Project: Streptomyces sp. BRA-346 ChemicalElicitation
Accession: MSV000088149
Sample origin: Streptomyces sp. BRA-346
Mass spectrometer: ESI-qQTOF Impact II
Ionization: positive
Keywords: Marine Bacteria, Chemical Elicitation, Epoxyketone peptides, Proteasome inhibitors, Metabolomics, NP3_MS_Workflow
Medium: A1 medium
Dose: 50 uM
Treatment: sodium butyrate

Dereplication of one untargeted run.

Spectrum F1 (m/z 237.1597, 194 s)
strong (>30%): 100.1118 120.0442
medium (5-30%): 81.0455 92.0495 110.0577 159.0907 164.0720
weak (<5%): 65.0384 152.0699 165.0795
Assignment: C13H20N2O2, seen as [M+H]+. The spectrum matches Procaine, c1(N)ccc(C(=O)OCCN(CC)CC)cc1 (MSI level 2).
Assigned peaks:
92.0495 C6H6N+ (C7H15NO2 lost)
100.1118 C6H14N+ (C7H7NO2 lost)
120.0442 C7H6NO+ (C6H15NO lost)

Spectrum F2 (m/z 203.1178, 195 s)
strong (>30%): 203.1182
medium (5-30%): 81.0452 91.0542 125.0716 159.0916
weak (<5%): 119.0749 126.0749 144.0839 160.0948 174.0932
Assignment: Ion C12H15N2O+, likely [M+H]+ of C12H14N2O; structure open. Estimated probability 0.98.
Assigned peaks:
81.0452 C4H5N2+ (C8H10O lost)
91.0542 C7H7+ (C5H8N2O lost)
125.0716 C6H9N2O+ (C6H6 lost)
159.0916 C10H11N2+ (C2H4O lost)
203.1182 C12H15N2O+ precursor

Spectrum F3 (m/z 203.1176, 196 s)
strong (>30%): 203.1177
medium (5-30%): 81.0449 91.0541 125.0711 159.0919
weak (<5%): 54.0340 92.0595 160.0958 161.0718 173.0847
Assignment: Ion C12H15N2O+, likely [M+H]+ of C12H14N2O; structure open. Estimated probability 0.97.
Assigned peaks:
54.0340 C3H4N+ (C9H11NO lost)
81.0449 C4H5N2+ (C8H10O lost)
91.0541 C7H7+ (C5H8N2O lost)
125.0711 C6H9N2O+ (C6H6 lost)
159.0919 C10H11N2+ (C2H4O lost)
161.0718 C9H9N2O+ (C3H6 lost)
203.1177 C12H15N2O+ precursor

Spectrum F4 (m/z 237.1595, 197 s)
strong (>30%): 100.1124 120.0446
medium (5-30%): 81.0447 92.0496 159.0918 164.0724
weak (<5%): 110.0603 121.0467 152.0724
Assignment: [M+H]+ of C13H20N2O2. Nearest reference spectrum Procaine, C(C)N(CC)CCOC(=O)c1ccc(N)cc1; the fit is partial, so an isomer is as likely.
Assigned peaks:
92.0496 C6H6N+ (C7H15NO2 lost)
100.1124 C6H14N+ (C7H7NO2 lost)
120.0446 C7H6NO+ (C6H15NO lost)

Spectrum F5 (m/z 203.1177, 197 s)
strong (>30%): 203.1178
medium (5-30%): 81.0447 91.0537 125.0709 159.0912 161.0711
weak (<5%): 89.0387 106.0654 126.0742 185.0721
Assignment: Ion C12H15N2O+, likely [M+H]+ of C12H14N2O; structure open. Estimated probability 0.95.
Assigned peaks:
81.0447 C4H5N2+ (C8H10O lost)
89.0387 C7H5+ (C5H10N2O lost)
91.0537 C7H7+ (C5H8N2O lost)
106.0654 C7H8N+ (C5H7NO lost)
125.0709 C6H9N2O+ (C6H6 lost)
159.0912 C10H11N2+ (C2H4O lost)
161.0711 C9H9N2O+ (C3H6 lost)
203.1178 C12H15N2O+ precursor

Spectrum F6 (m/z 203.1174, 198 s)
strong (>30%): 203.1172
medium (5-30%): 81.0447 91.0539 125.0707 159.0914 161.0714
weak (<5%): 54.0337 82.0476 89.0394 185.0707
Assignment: Ion C12H15N2O+, likely [M+H]+ of C12H14N2O; structure open. Estimated probability 0.96.
Assigned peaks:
54.0337 C3H4N+ (C9H11NO lost)
81.0447 C4H5N2+ (C8H10O lost)
89.0394 C7H5+ (C5H10N2O lost)
91.0539 C7H7+ (C5H8N2O lost)
125.0707 C6H9N2O+ (C6H6 lost)
159.0914 C10H11N2+ (C2H4O lost)
161.0714 C9H9N2O+ (C3H6 lost)
203.1172 C12H15N2O+ precursor

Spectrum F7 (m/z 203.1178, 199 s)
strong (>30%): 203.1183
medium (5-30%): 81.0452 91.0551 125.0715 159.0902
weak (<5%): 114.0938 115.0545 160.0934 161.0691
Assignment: Ion C12H15N2O+, likely [M+H]+ of C12H14N2O; structure open. Estimated probability 0.98.
Assigned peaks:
81.0452 C4H5N2+ (C8H10O lost)
91.0551 C7H7+ (C5H8N2O lost)
115.0545 C9H7+ (C3H8N2O lost)
125.0715 C6H9N2O+ (C6H6 lost)
203.1183 C12H15N2O+ precursor

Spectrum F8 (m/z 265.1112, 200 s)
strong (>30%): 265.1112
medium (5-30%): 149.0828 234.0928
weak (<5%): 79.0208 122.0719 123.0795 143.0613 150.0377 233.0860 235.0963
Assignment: Tentative composition C12H17N4OS+. Estimated probability 0.89.
Assigned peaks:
79.0208 C2H7OS+ (C10H10N4 lost)
122.0719 C6H8N3+ (C6H9NOS lost)
123.0795 C8H11O+ (C4H6N4S lost)
143.0613 C9H7N2+ (C3H10N2OS lost)
149.0828 C7H9N4+ (C5H8OS lost)
150.0377 C8H8NS+ (C4H9N3O lost)
233.0860 C11H13N4S+ (CH4O lost)
234.0928 C11H14N4S+•
265.1112 C12H17N4OS+ precursor

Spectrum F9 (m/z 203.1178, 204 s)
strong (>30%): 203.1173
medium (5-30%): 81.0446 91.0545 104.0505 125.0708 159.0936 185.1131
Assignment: Ion C12H15N2O+, likely [M+H]+ of C12H14N2O; structure open. Estimated probability 0.97.
Assigned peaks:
81.0446 C4H5N2+ (C8H10O lost)
91.0545 C7H7+ (C5H8N2O lost)
125.0708 C6H9N2O+ (C6H6 lost)
203.1173 C12H15N2O+ precursor

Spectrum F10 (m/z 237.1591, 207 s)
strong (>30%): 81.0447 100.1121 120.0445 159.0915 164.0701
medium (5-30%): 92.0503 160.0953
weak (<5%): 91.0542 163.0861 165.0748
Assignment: C13H20N2O2, [M+H]+: Procaine or an isomer (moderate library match). CCN(CC)CCOC(=O)c1ccc(N)cc1.
Assigned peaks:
92.0503 C6H6N+ (C7H15NO2 lost)
100.1121 C6H14N+ (C7H7NO2 lost)
120.0445 C7H6NO+ (C6H15NO lost)
164.0701 C9H10NO2+ (C4H11N lost)

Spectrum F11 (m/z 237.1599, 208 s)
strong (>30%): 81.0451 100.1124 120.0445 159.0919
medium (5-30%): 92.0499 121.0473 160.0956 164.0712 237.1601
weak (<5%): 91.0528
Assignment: C13H20N2O2, [M+H]+: Procaine or an isomer (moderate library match). CCN(CC)CCOC(=O)c1ccc(N)cc1.
Assigned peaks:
92.0499 C6H6N+ (C7H15NO2 lost)
100.1124 C6H14N+ (C7H7NO2 lost)
120.0445 C7H6NO+ (C6H15NO lost)
164.0712 C9H10NO2+ (C4H11N lost)
237.1601 C13H21N2O2+ precursor

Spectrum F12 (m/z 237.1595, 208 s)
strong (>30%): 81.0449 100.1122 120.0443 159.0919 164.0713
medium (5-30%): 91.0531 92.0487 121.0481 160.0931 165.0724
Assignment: Formula C13H20N2O2, ion [M+H]+. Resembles Procaine (CCN(CC)CCOC(=O)c1ccc(N)cc1) but not peak for peak; possibly an isomer.
Assigned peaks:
92.0487 C6H6N+ (C7H15NO2 lost)
100.1122 C6H14N+ (C7H7NO2 lost)
120.0443 C7H6NO+ (C6H15NO lost)
164.0713 C9H10NO2+ (C4H11N lost)

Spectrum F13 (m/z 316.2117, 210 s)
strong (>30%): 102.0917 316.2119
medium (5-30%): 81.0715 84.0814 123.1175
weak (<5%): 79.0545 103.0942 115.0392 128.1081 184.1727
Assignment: Ion C16H30NO5+, likely [M+H]+ of C16H29NO5; structure open. Estimated probability 0.91.
Assigned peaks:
84.0814 C5H10N+
102.0917 C5H12NO+
123.1175 C9H15+ (C7H15NO5 lost)
316.2119 C16H30NO5+ precursor
Ranked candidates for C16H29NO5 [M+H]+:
COC(=O)CCC(=O)OCCN1C(C)(C)CC(O)CC1(C)C, p=11%
CC1(C)CC(OC(=O)CCCC(=O)O)CC(C)(C)N1CCO (in silico), p=3%
COC(=O)CCC(=O)OC1CC(C)(C)N(CCO)C(C)(C)C1 (in silico), p=3%
other, p=83%

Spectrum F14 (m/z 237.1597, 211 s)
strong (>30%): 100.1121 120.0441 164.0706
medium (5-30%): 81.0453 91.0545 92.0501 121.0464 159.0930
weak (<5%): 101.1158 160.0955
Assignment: Putatively Procaine (C13H20N2O2, [M+H]+): CCN(CC)CCOC(=O)c1ccc(N)cc1 Isomers are not excluded.
Assigned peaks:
92.0501 C6H6N+ (C7H15NO2 lost)
100.1121 C6H14N+ (C7H7NO2 lost)
120.0441 C7H6NO+ (C6H15NO lost)
164.0706 C9H10NO2+ (C4H11N lost)

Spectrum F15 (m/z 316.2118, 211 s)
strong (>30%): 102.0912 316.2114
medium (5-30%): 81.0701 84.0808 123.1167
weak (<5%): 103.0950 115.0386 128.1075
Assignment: Ion C16H30NO5+, likely [M+H]+ of C16H29NO5; structure open. Estimated probability 0.92.
Assigned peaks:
81.0701 C6H9+
84.0808 C5H10N+
102.0912 C5H12NO+
123.1167 C9H15+ (C7H15NO5 lost)
316.2114 C16H30NO5+ precursor
Ranked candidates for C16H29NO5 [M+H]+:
COC(=O)CCC(=O)OCCN1C(C)(C)CC(O)CC1(C)C, p=11%
CC1(C)CC(OC(=O)CCCC(=O)O)CC(C)(C)N1CCO (in silico), p=3%
COC(=O)CCC(=O)OC1CC(C)(C)N(CCO)C(C)(C)C1 (in silico), p=3%
other, p=83%

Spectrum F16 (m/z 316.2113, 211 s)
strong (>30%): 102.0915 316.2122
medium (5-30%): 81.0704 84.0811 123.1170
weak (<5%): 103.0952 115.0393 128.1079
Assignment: Ion C16H30NO5+, likely [M+H]+ of C16H29NO5; structure open. Class: Fatty Acyls. Estimated probability 0.92.
Assigned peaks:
81.0704 C6H9+
84.0811 C5H10N+
102.0915 C5H12NO+
123.1170 C9H15+ (C7H15NO5 lost)
316.2122 C16H30NO5+ precursor
Ranked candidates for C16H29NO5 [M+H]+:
COC(=O)CCC(=O)OCCN1C(C)(C)CC(O)CC1(C)C, p=11%
CC1(C)CC(OC(=O)CCCC(=O)O)CC(C)(C)N1CCO (in silico), p=3%
COC(=O)CCC(=O)OC1CC(C)(C)N(CCO)C(C)(C)C1 (in silico), p=3%
other, p=83%

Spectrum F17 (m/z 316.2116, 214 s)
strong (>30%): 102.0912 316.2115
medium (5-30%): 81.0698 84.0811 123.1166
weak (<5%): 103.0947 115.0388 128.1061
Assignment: Ion C16H30NO5+, likely [M+H]+ of C16H29NO5; structure open. Estimated probability 0.92.
Assigned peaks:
81.0698 C6H9+
84.0811 C5H10N+
102.0912 C5H12NO+
115.0388 C5H7O3+
123.1166 C9H15+ (C7H15NO5 lost)
128.1061 C7H14NO+ (C9H16O4 lost)
316.2115 C16H30NO5+ precursor
Ranked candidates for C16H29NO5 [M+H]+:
COC(=O)CCC(=O)OCCN1C(C)(C)CC(O)CC1(C)C, p=11%
CC1(C)CC(OC(=O)CCCC(=O)O)CC(C)(C)N1CCO (in silico), p=3%
COC(=O)CCC(=O)OC1CC(C)(C)N(CCO)C(C)(C)C1 (in silico), p=3%
other, p=83%

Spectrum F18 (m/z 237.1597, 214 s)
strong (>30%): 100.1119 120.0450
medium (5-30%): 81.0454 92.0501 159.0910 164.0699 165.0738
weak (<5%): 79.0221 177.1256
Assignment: C13H20N2O2, seen as [M+H]+. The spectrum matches Procaine, CCN(CC)CCOC(=O)c1ccc(N)cc1 (MSI level 2).
Assigned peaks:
92.0501 C6H6N+ (C7H15NO2 lost)
100.1119 C6H14N+ (C7H7NO2 lost)
120.0450 C7H6NO+ (C6H15NO lost)
164.0699 C9H10NO2+ (C4H11N lost)

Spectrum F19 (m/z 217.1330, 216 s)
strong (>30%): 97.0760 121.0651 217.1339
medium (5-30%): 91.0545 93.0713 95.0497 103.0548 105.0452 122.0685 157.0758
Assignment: Ion C13H17N2O+, likely [M+H]+ of C13H16N2O; structure open. Estimated probability 0.86.
Assigned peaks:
91.0545 C7H7+ (C6H10N2O lost)
95.0497 C6H7O+ (C7H10N2 lost)
97.0760 C5H9N2+ (C8H8O lost)
103.0548 C8H7+ (C5H10N2O lost)
105.0452 C6H5N2+ (C7H12O lost)
121.0651 C8H9O+ (C5H8N2 lost)
157.0758 C10H9N2+ (C3H8O lost)
217.1339 C13H17N2O+ precursor

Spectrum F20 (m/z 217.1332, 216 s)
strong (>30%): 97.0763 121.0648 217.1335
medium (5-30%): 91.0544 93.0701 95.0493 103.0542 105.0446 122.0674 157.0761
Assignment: Ion C13H17N2O+, likely [M+H]+ of C13H16N2O; structure open. Estimated probability 0.86.
Assigned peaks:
91.0544 C7H7+ (C6H10N2O lost)
93.0701 C7H9+ (C6H8N2O lost)
95.0493 C6H7O+ (C7H10N2 lost)
97.0763 C5H9N2+ (C8H8O lost)
103.0542 C8H7+ (C5H10N2O lost)
105.0446 C6H5N2+ (C7H12O lost)
121.0648 C8H9O+ (C5H8N2 lost)
157.0761 C10H9N2+ (C3H8O lost)
217.1335 C13H17N2O+ precursor

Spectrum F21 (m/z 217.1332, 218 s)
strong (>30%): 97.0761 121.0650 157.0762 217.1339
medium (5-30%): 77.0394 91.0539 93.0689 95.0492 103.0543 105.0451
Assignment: Ion C13H17N2O+, likely [M+H]+ of C13H16N2O; structure open. Estimated probability 0.86.
Assigned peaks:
77.0394 C6H5+ (C7H12N2O lost)
91.0539 C7H7+ (C6H10N2O lost)
93.0689 C7H9+ (C6H8N2O lost)
95.0492 C6H7O+ (C7H10N2 lost)
97.0761 C5H9N2+ (C8H8O lost)
103.0543 C8H7+ (C5H10N2O lost)
105.0451 C6H5N2+ (C7H12O lost)
121.0650 C8H9O+ (C5H8N2 lost)
157.0762 C10H9N2+ (C3H8O lost)
217.1339 C13H17N2O+ precursor

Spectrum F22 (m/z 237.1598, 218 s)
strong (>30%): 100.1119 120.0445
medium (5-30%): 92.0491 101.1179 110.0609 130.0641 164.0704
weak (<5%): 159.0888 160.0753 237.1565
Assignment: Level 2: Procaine | C13H20N2O2 | [M+H]+ | CCN(CC)CCOC(=O)c1ccc(N)cc1.
Assigned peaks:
92.0491 C6H6N+ (C7H15NO2 lost)
100.1119 C6H14N+ (C7H7NO2 lost)
120.0445 C7H6NO+ (C6H15NO lost)
164.0704 C9H10NO2+ (C4H11N lost)

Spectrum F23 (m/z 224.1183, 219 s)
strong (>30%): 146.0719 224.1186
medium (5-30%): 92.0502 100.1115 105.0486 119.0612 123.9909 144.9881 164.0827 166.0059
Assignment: The ion is C14H14N3+. Estimated probability 0.98.
Assigned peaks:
92.0502 C6H6N+ (C8H8N2 lost)
119.0612 C7H7N2+ (C7H7N lost)
146.0719 C8H8N3+ (C6H6 lost)
224.1186 C14H14N3+ precursor

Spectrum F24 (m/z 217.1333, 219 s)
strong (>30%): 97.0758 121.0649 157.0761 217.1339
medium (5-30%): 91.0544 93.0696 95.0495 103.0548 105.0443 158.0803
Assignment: Ion C13H17N2O+, likely [M+H]+ of C13H16N2O; structure open. Estimated probability 0.86.
Assigned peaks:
91.0544 C7H7+ (C6H10N2O lost)
93.0696 C7H9+ (C6H8N2O lost)
95.0495 C6H7O+ (C7H10N2 lost)
97.0758 C5H9N2+ (C8H8O lost)
103.0548 C8H7+ (C5H10N2O lost)
105.0443 C6H5N2+ (C7H12O lost)
121.0649 C8H9O+ (C5H8N2 lost)
157.0761 C10H9N2+ (C3H8O lost)
217.1339 C13H17N2O+ precursor

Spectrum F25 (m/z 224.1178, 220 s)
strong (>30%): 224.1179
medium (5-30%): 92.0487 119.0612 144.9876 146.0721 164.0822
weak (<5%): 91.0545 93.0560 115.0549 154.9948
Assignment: The ion is C14H14N3+. Estimated probability 0.98.
Assigned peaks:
91.0545 C7H7+ (C7H7N3 lost)
92.0487 C6H6N+ (C8H8N2 lost)
115.0549 C9H7+ (C5H7N3 lost)
119.0612 C7H7N2+ (C7H7N lost)
146.0721 C8H8N3+ (C6H6 lost)
224.1179 C14H14N3+ precursor

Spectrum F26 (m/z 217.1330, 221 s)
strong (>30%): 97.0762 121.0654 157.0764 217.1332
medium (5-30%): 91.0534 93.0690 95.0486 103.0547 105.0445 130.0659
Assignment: Ion C13H17N2O+, likely [M+H]+ of C13H16N2O; structure open. Estimated probability 0.84.
Assigned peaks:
91.0534 C7H7+ (C6H10N2O lost)
93.0690 C7H9+ (C6H8N2O lost)
95.0486 C6H7O+ (C7H10N2 lost)
97.0762 C5H9N2+ (C8H8O lost)
103.0547 C8H7+ (C5H10N2O lost)
105.0445 C6H5N2+ (C7H12O lost)
121.0654 C8H9O+ (C5H8N2 lost)
130.0659 C9H8N+ (C4H9NO lost)
157.0764 C10H9N2+ (C3H8O lost)
217.1332 C13H17N2O+ precursor

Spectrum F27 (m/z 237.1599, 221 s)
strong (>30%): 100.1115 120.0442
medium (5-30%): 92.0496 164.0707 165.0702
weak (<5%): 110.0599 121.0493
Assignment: [M+H]+, C13H20N2O2, c1(N)ccc(C(=O)OCCN(CC)CC)cc1, Procaine [level 2].
Assigned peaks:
92.0496 C6H6N+ (C7H15NO2 lost)
100.1115 C6H14N+ (C7H7NO2 lost)
120.0442 C7H6NO+ (C6H15NO lost)
164.0707 C9H10NO2+ (C4H11N lost)

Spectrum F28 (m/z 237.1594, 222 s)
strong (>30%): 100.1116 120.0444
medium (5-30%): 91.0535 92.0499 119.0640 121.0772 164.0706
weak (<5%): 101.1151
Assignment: [M+H]+ of Procaine (C13H20N2O2); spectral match. c1cc(C(=O)OCCN(CC)CC)ccc1N.
Assigned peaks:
92.0499 C6H6N+ (C7H15NO2 lost)
100.1116 C6H14N+ (C7H7NO2 lost)
120.0444 C7H6NO+ (C6H15NO lost)
164.0706 C9H10NO2+ (C4H11N lost)

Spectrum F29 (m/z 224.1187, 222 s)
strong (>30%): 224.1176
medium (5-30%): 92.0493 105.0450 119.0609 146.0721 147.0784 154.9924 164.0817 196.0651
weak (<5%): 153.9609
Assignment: The ion is C14H14N3+. Estimated probability 0.98.
Assigned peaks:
92.0493 C6H6N+ (C8H8N2 lost)
105.0450 C6H5N2+ (C8H9N lost)
119.0609 C7H7N2+ (C7H7N lost)
146.0721 C8H8N3+ (C6H6 lost)
224.1176 C14H14N3+ precursor

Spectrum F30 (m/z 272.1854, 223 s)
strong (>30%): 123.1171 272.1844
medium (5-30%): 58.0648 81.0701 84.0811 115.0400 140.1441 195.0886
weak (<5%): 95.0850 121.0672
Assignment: Ion C14H26NO4+, likely [M+H]+ of C14H25NO4; structure open. Class: Fatty Acyls. Estimated probability 0.93.
Assigned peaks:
58.0648 C3H8N+
81.0701 C6H9+ (C8H17NO4 lost)
84.0811 C5H10N+ (C9H16O4 lost)
95.0850 C7H11+ (C7H15NO4 lost)
123.1171 C9H15+ (C5H11NO4 lost)
140.1441 C9H18N+ (C5H8O4 lost)
272.1844 C14H26NO4+ precursor
Ranked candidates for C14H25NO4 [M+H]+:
COC(=O)CCC(=O)OC1CC(C)(C)NC(C)(C)C1, p=25%
CC1(C)CC(OC(=O)CCCC(=O)O)CC(C)(C)N1, p=23%
CC(CC(=O)OC1CC(C)(C)NC(C)(C)C1)C(=O)O, p=4%
other, p=48%

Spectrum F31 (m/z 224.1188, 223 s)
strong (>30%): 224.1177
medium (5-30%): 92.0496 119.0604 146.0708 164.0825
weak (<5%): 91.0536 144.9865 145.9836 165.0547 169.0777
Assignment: The ion is C14H14N3+. Estimated probability 0.98.
Assigned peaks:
91.0536 C7H7+ (C7H7N3 lost)
92.0496 C6H6N+ (C8H8N2 lost)
119.0604 C7H7N2+ (C7H7N lost)
146.0708 C8H8N3+ (C6H6 lost)
224.1177 C14H14N3+ precursor

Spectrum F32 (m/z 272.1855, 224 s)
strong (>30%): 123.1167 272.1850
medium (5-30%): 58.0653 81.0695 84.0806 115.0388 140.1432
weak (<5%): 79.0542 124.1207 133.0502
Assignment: Ion C14H26NO4+, likely [M+H]+ of C14H25NO4; structure open. Estimated probability 0.94.
Assigned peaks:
58.0653 C3H8N+
79.0542 C6H7+ (C8H19NO4 lost)
81.0695 C6H9+ (C8H17NO4 lost)
84.0806 C5H10N+ (C9H16O4 lost)
115.0388 C5H7O3+ (C9H19NO lost)
123.1167 C9H15+ (C5H11NO4 lost)
133.0502 C5H9O4+ (C9H17N lost)
140.1432 C9H18N+ (C5H8O4 lost)
272.1850 C14H26NO4+ precursor
Ranked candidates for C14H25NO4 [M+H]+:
COC(=O)CCC(=O)OC1CC(C)(C)NC(C)(C)C1, p=25%
CC1(C)CC(OC(=O)CCCC(=O)O)CC(C)(C)N1, p=23%
CC(CC(=O)OC1CC(C)(C)NC(C)(C)C1)C(=O)O, p=4%
other, p=48%

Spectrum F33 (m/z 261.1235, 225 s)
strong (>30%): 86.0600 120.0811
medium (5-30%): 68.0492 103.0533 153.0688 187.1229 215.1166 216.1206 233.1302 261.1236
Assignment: Tentative: cyclo(-L-Phe-D-6-Hyp) (C14H16N2O3, [M+H]+), O=C1C(Cc2ccccc2)NC(=O)C2(O)CCCN12, or a close isomer. The spectrum does not separate it from cyclo(Phe-4-Hyp) (O=C1NC(Cc2ccccc2)C(=O)N2CC(O)CC12).
Assigned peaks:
68.0492 C4H6N+ (C10H11NO3 lost)
86.0600 C4H8NO+ (C10H9NO2 lost)
103.0533 C8H7+ (C6H10N2O3 lost)
120.0811 C8H10N+ (C6H7NO3 lost)
187.1229 C12H15N2+ (C2H2O3 lost)
215.1166 C13H15N2O+ (CH2O2 lost)
261.1236 C14H17N2O3+ precursor

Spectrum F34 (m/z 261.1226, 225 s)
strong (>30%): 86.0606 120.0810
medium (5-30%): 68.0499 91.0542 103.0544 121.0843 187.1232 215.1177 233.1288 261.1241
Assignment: C14H16N2O3, [M+H]+: cyclo(-L-Phe-D-6-Hyp) or an isomer (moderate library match). O=C1C(Cc2ccccc2)NC(=O)C2(O)CCCN12 The isomer cyclo(Phe-4-Hyp) (O=C1NC(Cc2ccccc2)C(=O)N2CC(O)CC12) fits about as well.
Assigned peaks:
68.0499 C4H6N+ (C10H11NO3 lost)
86.0606 C4H8NO+ (C10H9NO2 lost)
91.0542 C7H7+ (C7H10N2O3 lost)
103.0544 C8H7+ (C6H10N2O3 lost)
120.0810 C8H10N+ (C6H7NO3 lost)
187.1232 C12H15N2+ (C2H2O3 lost)
215.1177 C13H15N2O+ (CH2O2 lost)
261.1241 C14H17N2O3+ precursor

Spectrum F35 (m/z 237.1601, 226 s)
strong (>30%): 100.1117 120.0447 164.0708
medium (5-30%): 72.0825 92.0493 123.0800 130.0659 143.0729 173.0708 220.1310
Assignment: [M+H]+ of Procaine (C13H20N2O2); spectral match. CCN(CC)CCOC(=O)c1ccc(N)cc1.
Assigned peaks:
92.0493 C6H6N+ (C7H15NO2 lost)
100.1117 C6H14N+ (C7H7NO2 lost)
120.0447 C7H6NO+ (C6H15NO lost)
164.0708 C9H10NO2+ (C4H11N lost)

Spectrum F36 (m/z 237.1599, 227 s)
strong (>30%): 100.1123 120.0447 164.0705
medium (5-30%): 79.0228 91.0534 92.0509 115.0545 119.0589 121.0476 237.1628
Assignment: Putatively Procaine (C13H20N2O2, [M+H]+): CCN(CC)CCOC(=O)c1ccc(N)cc1.
Assigned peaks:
100.1123 C6H14N+ (C7H7NO2 lost)
120.0447 C7H6NO+ (C6H15NO lost)
164.0705 C9H10NO2+ (C4H11N lost)

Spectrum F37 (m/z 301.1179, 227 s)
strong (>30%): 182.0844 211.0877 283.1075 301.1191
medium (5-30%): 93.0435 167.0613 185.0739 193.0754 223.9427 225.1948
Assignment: The ion is C16H17N2O4+. Estimated probability 0.97.
Assigned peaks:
167.0613 C11H7N2+ (C5H10O4 lost)
182.0844 C12H10N2+•
193.0754 C13H9N2+ (C3H8O4 lost)
283.1075 C16H15N2O3+ (H2O lost)
301.1191 C16H17N2O4+ precursor
Ranked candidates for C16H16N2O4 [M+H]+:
3,4,5-trihydroxy-1-(9H-pyrido[3,4-b]indol-1-yl)pentan-1-one, O=C(CC(O)C(O)CO)c1nccc2c1[nH]c1ccccc12, p=10%
3,4,5-trihydroxy-2-(9H-pyrido[3,4-b]indol-1-yl)pentanal, O=CC(c1nccc2c1[nH]c1ccccc12)C(O)C(O)CO, p=4%
other, p=86%

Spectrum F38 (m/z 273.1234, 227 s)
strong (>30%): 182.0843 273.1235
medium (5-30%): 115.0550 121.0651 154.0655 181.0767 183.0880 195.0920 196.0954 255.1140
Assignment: Ion C15H17N2O3+, likely [M+H]+ of C15H16N2O3; structure open. Estimated probability 0.96.
Assigned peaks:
115.0550 C9H7+ (C6H10N2O3 lost)
121.0651 C8H9O+ (C7H8N2O2 lost)
154.0655 C11H8N+ (C4H9NO3 lost)
181.0767 C12H9N2+ (C3H8O3 lost)
182.0843 C12H10N2+•
195.0920 C13H11N2+ (C2H6O3 lost)
255.1140 C15H15N2O2+ (H2O lost)
273.1235 C15H17N2O3+ precursor
Ranked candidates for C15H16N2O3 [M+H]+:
4-(9H-Pyrido[3,4-b]indol-1-yl)-1,2,4-butanetriol, OCC(O)CC(O)c1nccc2c1[nH]c1ccccc12, p=19%
OCC(O)C(O)Cc1nccc2c1[nH]c1ccccc12 (in silico), p=12%
other, p=69%
